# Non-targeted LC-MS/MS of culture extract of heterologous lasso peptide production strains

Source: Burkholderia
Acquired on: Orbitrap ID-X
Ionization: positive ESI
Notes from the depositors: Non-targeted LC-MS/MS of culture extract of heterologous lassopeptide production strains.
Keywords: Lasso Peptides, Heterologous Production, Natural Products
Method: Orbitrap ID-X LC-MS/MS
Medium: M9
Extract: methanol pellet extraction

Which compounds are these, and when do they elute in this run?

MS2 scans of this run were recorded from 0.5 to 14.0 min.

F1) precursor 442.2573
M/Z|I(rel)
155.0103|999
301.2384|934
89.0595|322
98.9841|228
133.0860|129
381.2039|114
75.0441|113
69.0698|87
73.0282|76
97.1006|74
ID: Ion formula C19H41NO8P+; adduct and structure open. Likely class: Glycerophospholipids. tR 8.9 min.
Peaks:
69.0698 C5H9+
73.0282 C3H5O2+
75.0441 C3H7O2+
89.0595 C4H9O2+
97.1006 C7H13+
98.9841 H4O4P+
133.0860 C6H13O3+
155.0103 C3H8O5P+
301.2384 C17H33O4+
381.2039 C17H34O7P+

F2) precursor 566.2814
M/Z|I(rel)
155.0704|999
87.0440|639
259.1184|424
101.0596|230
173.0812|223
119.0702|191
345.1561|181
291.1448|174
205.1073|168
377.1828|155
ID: Likely formula C25H40O13 ([M+NH4]+, ion C25H44NO13+). Likely class: Carboxylic acids and derivatives. tR 8.8 min.
Chance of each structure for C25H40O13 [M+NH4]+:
0.16 COC(=O)CC(C)OC(=O)CC(C)OC(=O)CC(C)OC(=O)CC(C)OC(=O)CC(C)OC(=O)CC(C)O (in silico)
0.84 not listed
Peaks:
87.0440 C4H7O2+
101.0596 C5H9O2+
119.0702 C5H11O3+
155.0704 C8H11O3+
173.0812 C8H13O4+
205.1073 C9H17O5+
259.1184 C12H19O6+
291.1448 C13H23O7+

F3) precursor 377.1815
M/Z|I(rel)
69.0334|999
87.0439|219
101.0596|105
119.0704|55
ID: Ion formula C17H29O9+; adduct and structure open. Likely class: Carboxylic acids and derivatives. tR 8.1 min.
Peaks:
69.0334 C4H5O+
87.0439 C4H7O2+
101.0596 C5H9O2+
119.0704 C5H11O3+

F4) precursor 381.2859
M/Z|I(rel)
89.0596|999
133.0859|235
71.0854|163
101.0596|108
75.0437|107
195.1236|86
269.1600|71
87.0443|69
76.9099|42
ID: Likely formula C19H40O7 ([M+H]+, ion C19H41O7+). Likely class: Glycerolipids. tR 8.8 min.
Chance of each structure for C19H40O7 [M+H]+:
0.14 CCCCC(CC)COCC(O)COCCOCCOCCOCCO (in silico)
0.05 CCCCCCCCOCC(O)COCCOCCOCCOCCO (in silico)
0.81 not listed
Peaks:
71.0854 C5H11+
75.0437 C3H7O2+
87.0443 C4H7O2+
89.0596 C4H9O2+
101.0596 C5H9O2+
133.0859 C6H13O3+
269.1600 C11H25O7+

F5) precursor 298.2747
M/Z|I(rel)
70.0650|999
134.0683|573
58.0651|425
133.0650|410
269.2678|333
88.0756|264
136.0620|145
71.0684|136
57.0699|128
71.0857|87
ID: Ion formula C18H36NO2+; adduct and structure open. tR 8.9 min.
Peaks:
57.0699 C4H9+
58.0651 C3H8N+
70.0650 C4H8N+
71.0857 C5H11+
88.0756 C4H10NO+

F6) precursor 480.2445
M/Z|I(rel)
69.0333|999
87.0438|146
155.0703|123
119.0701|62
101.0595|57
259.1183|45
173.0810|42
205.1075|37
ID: Likely formula C21H34O11 ([M+NH4]+, ion C21H38NO11+). Likely class: Carboxylic acids and derivatives. tR 8.1 min.
Chance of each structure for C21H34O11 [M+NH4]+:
0.20 COC(=O)CC(C)OC(=O)CC(C)OC(=O)CC(C)OC(=O)CC(C)OC(=O)CC(C)O (in silico)
0.80 not listed
Peaks:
69.0333 C4H5O+
87.0438 C4H7O2+
101.0595 C5H9O2+
119.0701 C5H11O3+
155.0703 C8H11O3+
173.0810 C8H13O4+
259.1183 C12H19O6+

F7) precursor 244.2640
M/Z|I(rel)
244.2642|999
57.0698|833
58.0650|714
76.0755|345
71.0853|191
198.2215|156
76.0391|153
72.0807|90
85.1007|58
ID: Ion formula C15H34NO+; adduct and structure open. Likely class: Organonitrogen compounds. tR 8.5 min.
Peaks:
57.0698 C4H9+
58.0650 C3H8N+
71.0853 C5H11+
72.0807 C4H10N+
76.0755 C3H10NO+
85.1007 C6H13+
198.2215 C13H28N+
244.2642 C15H34NO+ precursor

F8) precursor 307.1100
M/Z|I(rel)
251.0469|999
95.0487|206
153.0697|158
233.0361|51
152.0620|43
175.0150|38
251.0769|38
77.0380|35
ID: Likely formula C16H19O4P ([M+H]+, ion C16H20O4P+). Likely class: Organic phosphoric acids and derivatives. tR 8.1 min.
Chance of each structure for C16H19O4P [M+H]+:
0.37 butyl diphenyl phosphate, CCCCOP(=O)(Oc1ccccc1)Oc1ccccc1
0.06 butan-2-yl diphenyl phosphate, CCC(C)OP(=O)(Oc1ccccc1)Oc1ccccc1
0.57 not listed
Peaks:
95.0487 C6H7O+
153.0697 C12H9+
233.0361 C12H10O3P+
251.0469 C12H12O4P+

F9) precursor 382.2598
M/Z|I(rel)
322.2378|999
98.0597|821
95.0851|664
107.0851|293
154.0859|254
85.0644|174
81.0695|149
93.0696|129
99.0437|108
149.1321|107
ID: Likely formula C21H35NO5 ([M+H]+, ion C21H36NO5+). tR 8.1 min.
Peaks:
81.0695 C6H9+
85.0644 C5H9O+
93.0696 C7H9+
95.0851 C7H11+
98.0597 C5H8NO+
99.0437 C5H7O2+
107.0851 C8H11+
149.1321 C11H17+
154.0859 C8H12NO2+
322.2378 C19H32NO3+

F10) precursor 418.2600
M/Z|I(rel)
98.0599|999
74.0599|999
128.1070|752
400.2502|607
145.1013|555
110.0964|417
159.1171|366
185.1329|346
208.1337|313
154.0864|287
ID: Likely formula C24H35NO5 ([M+H]+, ion C24H36NO5+). tR 7.9 min.
Chance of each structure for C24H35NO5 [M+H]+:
0.09 CC(C=CC1CC(C)=CC(=O)O1)=CCC1OC(C)C(NC(=O)C=CC(C)O)CC1C (in silico)
0.09 CC(=O)C=CC(=O)NC1CC(C)C(CC=C(C)C=CC2CC3(CCO2)CO3)OC1C
0.82 not listed
Peaks:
74.0599 C3H8NO+
98.0599 C5H8NO+
110.0964 C7H12N+
128.1070 C7H14NO+
145.1013 C11H13+
154.0864 C8H12NO2+
159.1171 C12H15+
185.1329 C14H17+
208.1337 C12H18NO2+

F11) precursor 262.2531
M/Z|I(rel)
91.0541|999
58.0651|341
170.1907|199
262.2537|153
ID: Ion formula C18H32N+; adduct and structure open. Likely class: Benzene and substituted derivatives. tR 8.3 min.
Peaks:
58.0651 C3H8N+
91.0541 C7H7+
170.1907 C11H24N+
262.2537 C18H32N+ precursor

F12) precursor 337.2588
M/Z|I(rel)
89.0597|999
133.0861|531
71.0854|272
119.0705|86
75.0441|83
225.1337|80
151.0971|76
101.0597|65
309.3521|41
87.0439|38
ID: Likely formula C17H36O6 ([M+H]+, ion C17H37O6+). tR 8.7 min.
Chance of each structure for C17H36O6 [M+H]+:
0.12 CCCCC(CC)COCC(O)COCCOCCOCCO (in silico)
0.06 CCCCCCCCOCC(O)COCCOCCOCCO (in silico)
0.82 not listed
Peaks:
71.0854 C5H11+
75.0441 C3H7O2+
89.0597 C4H9O2+
101.0597 C5H9O2+
119.0705 C5H11O3+
133.0861 C6H13O3+
151.0971 C6H15O4+
225.1337 C9H21O6+

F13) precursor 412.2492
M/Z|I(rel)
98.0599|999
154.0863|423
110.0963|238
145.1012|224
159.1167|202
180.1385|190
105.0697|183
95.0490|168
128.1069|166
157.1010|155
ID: Ion formula C25H34NO4+; adduct and structure open. tR 8.4 min.
Peaks:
95.0490 C6H7O+
98.0599 C5H8NO+
105.0697 C8H9+
110.0963 C7H12N+
128.1069 C7H14NO+
145.1012 C11H13+
154.0863 C8H12NO2+
157.1010 C12H13+
159.1167 C12H15+
180.1385 C11H18NO+

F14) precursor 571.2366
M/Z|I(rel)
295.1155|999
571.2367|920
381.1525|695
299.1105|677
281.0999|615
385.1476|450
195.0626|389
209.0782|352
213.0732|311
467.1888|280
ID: Likely formula C25H40O13 ([M+Na]+, ion C25H40NaO13+). Likely class: Carboxylic acids and derivatives. tR 8.8 min.
Chance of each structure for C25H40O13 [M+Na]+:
0.18 COC(=O)CC(C)OC(=O)CC(C)OC(=O)CC(C)OC(=O)CC(C)OC(=O)CC(C)OC(=O)CC(C)O (in silico)
0.04 CCC(O)C(=O)OC(CC)C(=O)OC(CC)C(=O)OC(CC)C(=O)OC(CC)C(=O)OC(CC)C(=O)OC
0.78 not listed
Peaks:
195.0626 C8H12NaO4+
209.0782 C9H14NaO4+
213.0732 C8H14NaO5+
281.0999 C12H18NaO6+
295.1155 C13H20NaO6+
299.1105 C12H20NaO7+
571.2367 C25H40NaO13+ precursor

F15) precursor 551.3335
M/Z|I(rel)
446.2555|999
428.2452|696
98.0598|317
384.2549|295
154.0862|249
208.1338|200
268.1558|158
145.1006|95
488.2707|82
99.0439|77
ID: Likely formula C29H43NO8 ([M+NH4]+, ion C29H47N2O8+). tR 8.2 min.
Peaks:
98.0598 C5H8NO+
99.0439 C5H7O2+
145.1006 C11H13+
154.0862 C8H12NO2+
208.1338 C12H18NO2+
268.1558 C17H20N2O+•
384.2549 C27H32N2+•

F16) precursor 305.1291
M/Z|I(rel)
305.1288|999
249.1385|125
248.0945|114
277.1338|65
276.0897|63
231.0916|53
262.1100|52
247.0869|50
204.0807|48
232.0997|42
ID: Likely formula C19H16N2O2 ([M+H]+, ion C19H17N2O2+). tR 9.0 min.
Peaks:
204.0807 C15H10N+
231.0916 C16H11N2+
232.0997 C16H12N2+•
247.0869 C16H11N2O+
248.0945 C16H12N2O+•
249.1385 C17H17N2+
262.1100 C17H14N2O+•
276.0897 C17H12N2O2+•
277.1338 C18H17N2O+
305.1288 C19H17N2O2+ precursor

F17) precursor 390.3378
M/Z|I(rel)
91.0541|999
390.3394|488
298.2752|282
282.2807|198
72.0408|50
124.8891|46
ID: Ion formula C25H44NO2+; adduct and structure open. tR 8.1 min.
Chance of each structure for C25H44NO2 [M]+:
0.16 benzyl-bis(2-hydroxyethyl)-[(E)-tetradec-1-enyl]azanium, CCCCCCCCCCCCC=C[N+](CCO)(CCO)Cc1ccccc1
0.14 C[N+](C)(CCCCCCCCCCCCCCCC(=O)O)Cc1ccccc1 (in silico)
0.70 not listed
Peaks:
91.0541 C7H7+
298.2752 C18H36NO2+
390.3394 C25H44NO2+ precursor

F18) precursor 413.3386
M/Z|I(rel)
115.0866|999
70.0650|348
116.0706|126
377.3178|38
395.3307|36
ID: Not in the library, but it fragments like FA 16:1 amide of ornithine offset by +44.0262 = +C2H4O. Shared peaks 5, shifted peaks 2. So [M+H]+ of C23H44N2O4. The scaffold is a hypothesis. tR 9.1 min.
Peaks:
70.0650 C4H8N+
115.0866 C5H11N2O+
116.0706 C5H10NO2+
377.3178 C23H41N2O2+

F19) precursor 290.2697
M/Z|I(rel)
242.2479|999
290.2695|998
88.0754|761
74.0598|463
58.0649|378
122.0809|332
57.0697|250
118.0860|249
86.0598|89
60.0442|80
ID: Ion formula C16H36NO3+; adduct and structure open. Likely class: Organonitrogen compounds. tR 8.4 min.
Peaks:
57.0697 C4H9+
58.0649 C3H8N+
60.0442 C2H6NO+
74.0598 C3H8NO+
86.0598 C4H8NO+
88.0754 C4H10NO+
118.0860 C5H12NO2+
122.0809 C4H12NO3+
242.2479 C15H32NO+
290.2695 C16H36NO3+ precursor

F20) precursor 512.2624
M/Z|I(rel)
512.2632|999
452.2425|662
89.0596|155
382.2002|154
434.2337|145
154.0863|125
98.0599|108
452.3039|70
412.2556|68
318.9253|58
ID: Likely formula C27H39NO7 ([M+Na]+, ion C27H39NNaO7+). tR 8.0 min.
Chance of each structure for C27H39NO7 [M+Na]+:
0.21 C=C1CC2(CO2)C(O)C(C=CC(C)=CCC2OC(C)C(NC(=O)C=CC(C)OC(C)=O)CC2C)O1
0.04 CC(=O)OC(C)C=CC(=O)NC1CCC(CC=C(C)C=CC2OC3(CC3)CC3(CO3)C2O)OC1C
0.03 CC(=O)OC(C)C=CC(=O)NC1CC(C)C(C(O)C=C(C)C=CC2CC3(C=C(C)O2)CO3)OC1C (in silico)
0.03 CC(=O)OC(C)C=CC(=O)NC1CC(C)C(CC=C(C)C=CC2CC3(CO3)CC3(CO3)O2)OC1C (in silico)
0.69 not listed
Peaks:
98.0599 C5H8NO+
154.0863 C8H12NO2+
434.2337 C27H32NO4+
512.2632 C27H39NNaO7+ precursor

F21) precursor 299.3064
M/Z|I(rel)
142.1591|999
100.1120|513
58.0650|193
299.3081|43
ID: Ion formula C18H39N2O+; adduct and structure open. tR 8.2 min.
Peaks:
58.0650 C3H8N+
100.1120 C6H14N+
142.1591 C9H20N+
299.3081 C18H39N2O+ precursor

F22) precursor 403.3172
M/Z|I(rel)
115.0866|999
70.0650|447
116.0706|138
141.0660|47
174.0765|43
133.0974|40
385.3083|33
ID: Likely formula C21H42N2O5 ([M+H]+, ion C21H43N2O5+). Likely class: Carboxylic acids and derivatives. tR 8.9 min.
Chance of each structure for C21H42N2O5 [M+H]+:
0.13 CCCCCCCCCCCCCC(O)C(O)C(=O)NC(CCCN)C(=O)O (in silico)
0.07 NCCCC(NC(=O)CC(O)CCCCCCCCCCCCCO)C(=O)O (in silico)
0.80 not listed
Peaks:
70.0650 C4H8N+
115.0866 C5H11N2O+
116.0706 C5H10NO2+
141.0660 C6H9N2O2+
174.0765 C7H12NO4+

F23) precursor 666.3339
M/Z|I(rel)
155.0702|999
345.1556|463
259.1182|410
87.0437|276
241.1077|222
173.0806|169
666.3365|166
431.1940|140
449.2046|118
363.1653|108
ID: Likely formula C30H48O15 ([M+NH4]+, ion C30H52NO15+). tR 8.4 min.
Chance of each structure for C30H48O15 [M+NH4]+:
0.14 CCOC(=O)CC(C)OC(=O)CC(C)OC(=O)CC(C)OC(=O)CC(C)OC(=O)CC(C)OC(=O)CC(C)OC(=O)CC(C)O (in silico)
0.86 not listed
Peaks:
87.0437 C4H7O2+
155.0702 C8H11O3+
173.0806 C8H13O4+
241.1077 C12H17O5+
259.1182 C12H19O6+
345.1556 C16H25O8+
363.1653 C16H27O9+
666.3365 C30H52NO15+ precursor

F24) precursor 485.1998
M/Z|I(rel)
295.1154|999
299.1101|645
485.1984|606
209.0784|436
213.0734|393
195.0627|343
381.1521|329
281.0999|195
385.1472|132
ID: Likely formula C21H34O11 ([M+Na]+, ion C21H34NaO11+). Likely class: Carboxylic acids and derivatives. tR 8.1 min.
Chance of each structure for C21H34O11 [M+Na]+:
0.23 COC(=O)CC(C)OC(=O)CC(C)OC(=O)CC(C)OC(=O)CC(C)OC(=O)CC(C)O (in silico)
0.77 not listed
Peaks:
195.0627 C8H12NaO4+
209.0784 C9H14NaO4+
213.0734 C8H14NaO5+
281.0999 C12H18NaO6+
295.1154 C13H20NaO6+
299.1101 C12H20NaO7+
381.1521 C17H26NaO8+
385.1472 C16H26NaO9+
485.1984 C21H34NaO11+ precursor

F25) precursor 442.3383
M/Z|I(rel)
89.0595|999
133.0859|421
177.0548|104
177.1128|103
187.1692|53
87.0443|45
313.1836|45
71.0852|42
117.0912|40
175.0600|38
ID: Likely formula C21H44O8 ([M+NH4]+, ion C21H48NO8+). Likely class: Organooxygen compounds. tR 8.8 min.
Chance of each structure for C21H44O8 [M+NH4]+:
0.48 CCCCCCCOCCOCCOCCOCCOCCOCCOCCO
0.06 CCC(C)CCCOCCOCCOCCOCCOCCOCCOCCO
0.46 not listed
Peaks:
71.0852 C5H11+
87.0443 C4H7O2+
89.0595 C4H9O2+
133.0859 C6H13O3+
177.1128 C8H17O4+
187.1692 C11H23O2+

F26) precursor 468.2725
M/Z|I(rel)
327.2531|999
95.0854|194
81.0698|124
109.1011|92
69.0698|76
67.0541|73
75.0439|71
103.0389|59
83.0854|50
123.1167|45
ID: Ion formula C21H43NO8P+; adduct and structure open. Likely class: Glycerophospholipids. tR 9.0 min.
Peaks:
67.0541 C5H7+
69.0698 C5H9+
75.0439 C3H7O2+
81.0698 C6H9+
83.0854 C6H11+
95.0854 C7H11+
103.0389 C4H7O3+
109.1011 C8H13+
123.1167 C9H15+
327.2531 C19H35O4+

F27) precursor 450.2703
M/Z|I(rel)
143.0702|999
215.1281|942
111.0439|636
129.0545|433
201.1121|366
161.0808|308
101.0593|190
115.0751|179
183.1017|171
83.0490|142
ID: Likely formula C21H36O9 ([M+NH4]+, ion C21H40NO9+). tR 8.3 min.
Peaks:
83.0490 C5H7O+
101.0593 C5H9O2+
111.0439 C6H7O2+
115.0751 C6H11O2+
129.0545 C6H9O3+
143.0702 C7H11O3+
161.0808 C7H13O4+
183.1017 C10H15O3+
201.1121 C10H17O4+
215.1281 C11H19O4+

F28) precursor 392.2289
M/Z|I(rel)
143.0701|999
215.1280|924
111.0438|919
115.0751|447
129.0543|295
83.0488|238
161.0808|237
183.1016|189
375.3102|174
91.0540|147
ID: Likely formula C18H30O8 ([M+NH4]+, ion C18H34NO8+). tR 8.9 min.
Chance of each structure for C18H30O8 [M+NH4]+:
0.31 COC(=O)CCCCC(=O)OCCCCOC(=O)CCCCC(=O)OC
0.69 not listed
Peaks:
83.0488 C5H7O+
91.0540 C7H7+
111.0438 C6H7O2+
115.0751 C6H11O2+
129.0543 C6H9O3+
143.0701 C7H11O3+
161.0808 C7H13O4+
183.1016 C10H15O3+
215.1280 C11H19O4+

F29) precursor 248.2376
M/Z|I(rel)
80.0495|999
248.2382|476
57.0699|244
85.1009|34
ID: Ion formula C17H30N+; adduct and structure open. Likely class: Pyridines and derivatives. tR 8.9 min.
Peaks:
57.0699 C4H9+
80.0495 C5H6N+
248.2382 C17H30N+ precursor

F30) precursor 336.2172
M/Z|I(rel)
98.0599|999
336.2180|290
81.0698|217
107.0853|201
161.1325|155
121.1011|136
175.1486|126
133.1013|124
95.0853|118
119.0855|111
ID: Ion formula C19H30NO4+; adduct and structure open. tR 8.1 min.
Peaks:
81.0698 C6H9+
95.0853 C7H11+
98.0599 C5H8NO+
107.0853 C8H11+
119.0855 C9H11+
121.1011 C9H13+
133.1013 C10H13+
161.1325 C12H17+
175.1486 C13H19+
336.2180 C19H30NO4+ precursor

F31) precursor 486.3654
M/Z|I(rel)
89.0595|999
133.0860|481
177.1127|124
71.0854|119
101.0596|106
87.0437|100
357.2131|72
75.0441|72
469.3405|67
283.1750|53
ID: Likely formula C23H48O9 ([M+NH4]+, ion C23H52NO9+). Likely class: Glycerolipids. tR 8.8 min.
Chance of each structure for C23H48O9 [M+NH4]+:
0.16 CCCCC(CC)COCC(O)COCCOCCOCCOCCOCCOCCO (in silico)
0.04 CCCCCCCCOCC(O)COCCOCCOCCOCCOCCOCCO (in silico)
0.80 not listed
Peaks:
71.0854 C5H11+
75.0441 C3H7O2+
87.0437 C4H7O2+
89.0595 C4H9O2+
101.0596 C5H9O2+
133.0860 C6H13O3+
177.1127 C8H17O4+
283.1750 C12H27O7+
357.2131 C15H33O9+

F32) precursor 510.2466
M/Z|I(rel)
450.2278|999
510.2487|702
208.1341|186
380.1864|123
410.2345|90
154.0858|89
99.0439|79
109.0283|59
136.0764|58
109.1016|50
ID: Ion formula C27H37NNaO7+; adduct and structure open. This ion alone may not settle the call. tR 8.8 min.
Peaks:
99.0439 C5H7O2+
109.0283 C6H5O2+
109.1016 C8H13+
136.0764 C8H10NO+
154.0858 C8H12NO2+
380.1864 C23H26NO4+
450.2278 C27H32NO5+
510.2487 C27H37NNaO7+ precursor

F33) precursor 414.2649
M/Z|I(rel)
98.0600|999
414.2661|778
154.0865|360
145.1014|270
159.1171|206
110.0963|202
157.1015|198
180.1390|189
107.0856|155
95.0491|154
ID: Ion formula C25H36NO4+; adduct and structure open. tR 8.5 min.
Peaks:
95.0491 C6H7O+
98.0600 C5H8NO+
107.0856 C8H11+
110.0963 C7H12N+
145.1014 C11H13+
154.0865 C8H12NO2+
157.1015 C12H13+
159.1171 C12H15+
180.1390 C11H18NO+
414.2661 C25H36NO4+ precursor

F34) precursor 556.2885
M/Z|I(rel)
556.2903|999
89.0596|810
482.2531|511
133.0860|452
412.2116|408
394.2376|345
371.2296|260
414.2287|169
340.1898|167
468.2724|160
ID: Likely formula C29H43NO8 ([M+Na]+, ion C29H43NNaO8+). tR 8.9 min.
Peaks:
340.1898 C21H26NO3+
371.2296 C19H33NO6+•
394.2376 C25H32NO3+
412.2116 C24H30NO5+
414.2287 C24H32NO5+
556.2903 C29H43NNaO8+ precursor

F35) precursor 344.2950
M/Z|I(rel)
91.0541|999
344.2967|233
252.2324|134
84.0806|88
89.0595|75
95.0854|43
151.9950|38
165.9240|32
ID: Ion formula C23H38NO+; adduct and structure open. tR 8.6 min.
Peaks:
84.0806 C5H10N+
91.0541 C7H7+
95.0854 C7H11+
252.2324 C16H30NO+
344.2967 C23H38NO+ precursor

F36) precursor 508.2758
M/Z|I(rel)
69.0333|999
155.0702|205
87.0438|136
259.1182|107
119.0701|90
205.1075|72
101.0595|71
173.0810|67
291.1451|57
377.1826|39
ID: Tentative composition C23H42NO11+. tR 8.1 min.
Chance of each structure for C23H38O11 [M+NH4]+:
0.13 CCOC(=O)CC(C)OC(=O)CC(C)OC(=O)CC(C)OC(=O)CC(C)OC(=O)CC(C)OC (in silico)
0.87 not listed
Peaks:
69.0333 C4H5O+
87.0438 C4H7O2+
101.0595 C5H9O2+
119.0701 C5H11O3+
155.0702 C8H11O3+
173.0810 C8H13O4+
205.1075 C9H17O5+
259.1182 C12H19O6+
